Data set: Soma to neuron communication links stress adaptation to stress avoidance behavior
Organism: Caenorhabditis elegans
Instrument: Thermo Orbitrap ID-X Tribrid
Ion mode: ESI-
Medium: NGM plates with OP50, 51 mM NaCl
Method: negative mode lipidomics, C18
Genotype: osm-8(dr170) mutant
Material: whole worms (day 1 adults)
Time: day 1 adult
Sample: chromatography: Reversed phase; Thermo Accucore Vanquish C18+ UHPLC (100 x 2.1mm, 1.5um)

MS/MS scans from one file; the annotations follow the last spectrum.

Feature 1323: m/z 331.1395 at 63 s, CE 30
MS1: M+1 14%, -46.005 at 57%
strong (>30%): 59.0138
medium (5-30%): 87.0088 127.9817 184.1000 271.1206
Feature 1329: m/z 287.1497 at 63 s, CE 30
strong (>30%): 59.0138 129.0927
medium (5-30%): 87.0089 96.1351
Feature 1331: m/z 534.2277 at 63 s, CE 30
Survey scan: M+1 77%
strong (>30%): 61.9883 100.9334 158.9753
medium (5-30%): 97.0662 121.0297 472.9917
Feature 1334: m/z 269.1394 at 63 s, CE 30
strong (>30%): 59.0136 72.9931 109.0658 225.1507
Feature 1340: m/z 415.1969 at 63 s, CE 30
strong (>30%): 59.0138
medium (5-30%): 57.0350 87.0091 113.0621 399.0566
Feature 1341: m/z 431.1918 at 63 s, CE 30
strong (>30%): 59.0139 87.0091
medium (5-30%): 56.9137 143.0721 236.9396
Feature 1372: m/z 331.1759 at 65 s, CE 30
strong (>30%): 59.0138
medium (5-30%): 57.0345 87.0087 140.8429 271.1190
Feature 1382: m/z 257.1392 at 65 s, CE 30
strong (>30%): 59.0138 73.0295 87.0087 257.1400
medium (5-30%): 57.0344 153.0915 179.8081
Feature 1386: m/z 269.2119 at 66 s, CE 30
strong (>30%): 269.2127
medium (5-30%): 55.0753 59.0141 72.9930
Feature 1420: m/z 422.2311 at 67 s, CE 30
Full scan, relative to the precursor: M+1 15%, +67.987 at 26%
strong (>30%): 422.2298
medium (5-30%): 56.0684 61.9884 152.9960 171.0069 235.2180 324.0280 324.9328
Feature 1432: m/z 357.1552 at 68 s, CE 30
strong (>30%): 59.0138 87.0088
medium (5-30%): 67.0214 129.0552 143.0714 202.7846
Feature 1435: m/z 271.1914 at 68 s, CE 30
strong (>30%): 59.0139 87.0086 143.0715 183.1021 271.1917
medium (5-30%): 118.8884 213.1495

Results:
1323 (331.1395): Ion formula C15H23O8-; adduct and structure open.
Fragment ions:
  87.0088: C3H3O3-
  59.0138: C2H3O2-
1329 (287.1497): Ion formula C14H23O6-; adduct and structure open.
Fragment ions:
  129.0927: C7H13O2-
  87.0089: C3H3O3-
  59.0138: C2H3O2-
1331 (534.2277): Unknown.
1334 (269.1394): Ion formula C14H21O5-; adduct and structure open.
Fragment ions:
  109.0658: C7H9O-
  72.9931: C2HO3-
  59.0136: C2H3O2-
1340 (415.1969): Ion formula C20H31O9-; adduct and structure open.
Fragment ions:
  87.0091: C3H3O3-
  59.0138: C2H3O2-
  57.0350: C3H5O-
1341 (431.1918): Ion formula C20H31O10-; adduct and structure open.
Fragment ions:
  143.0721: C7H11O3-
  87.0091: C3H3O3-
  59.0139: C2H3O2-
1372 (331.1759): Ion formula C16H27O7-; adduct and structure open.
Fragment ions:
  271.1190: C13H19O6- (loss of C3H8O)
  87.0087: C3H3O3-
  59.0138: C2H3O2-
  57.0345: C3H5O-
1382 (257.1392): Ion formula C13H21O5-; adduct and structure open.
Fragment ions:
  257.1400: C13H21O5- precursor
  153.0915: C9H13O2-
  87.0087: C3H3O3-
  73.0295: C3H5O2-
  59.0138: C2H3O2-
  57.0344: C3H5O-
1386 (269.2119): Ion formula C16H29O3-; adduct and structure open.
Fragment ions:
  269.2127: C16H29O3- precursor
  72.9930: C2HO3-
  59.0141: C2H3O2-
1420 (422.2311): No annotation.
1432 (357.1552): Ion formula C17H25O8-; adduct and structure open.
Fragment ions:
  143.0714: C7H11O3-
  129.0552: C6H9O3-
  87.0088: C3H3O3-
  59.0138: C2H3O2-
1435 (271.1914): Ion formula C15H27O4-; adduct and structure open.
Fragment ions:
  271.1917: C15H27O4- precursor
  213.1495: C12H21O3- (loss of C3H6O)
  183.1021: C10H15O3- (loss of C5H12O)
  143.0715: C7H11O3-
  87.0086: C3H3O3-
  59.0139: C2H3O2-
